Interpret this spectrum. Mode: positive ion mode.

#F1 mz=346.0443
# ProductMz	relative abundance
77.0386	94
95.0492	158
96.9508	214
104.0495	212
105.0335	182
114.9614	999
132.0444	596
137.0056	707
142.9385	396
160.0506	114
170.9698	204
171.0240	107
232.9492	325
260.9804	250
[M+H]+ of C12H16N3O3PS2: CCOP(=S)(OCC)SCn1nnc2ccccc2c1=O. Class: Diazanaphthalenes.
Peaks: 77.0386 C6H5+ phenyl; 104.0495 C7H6N+; 114.9614 H4O3PS+; 171.0240 C4H12O3PS+; 232.9492 C7H6O3PS2+; 260.9804 C9H10O3PS2+
Ranked candidates for C12H16N3O3PS2 [M+H]+: 0.96 CCOP(=S)(OCC)SCn1nnc2ccccc2c1=O; 0.04 not listed
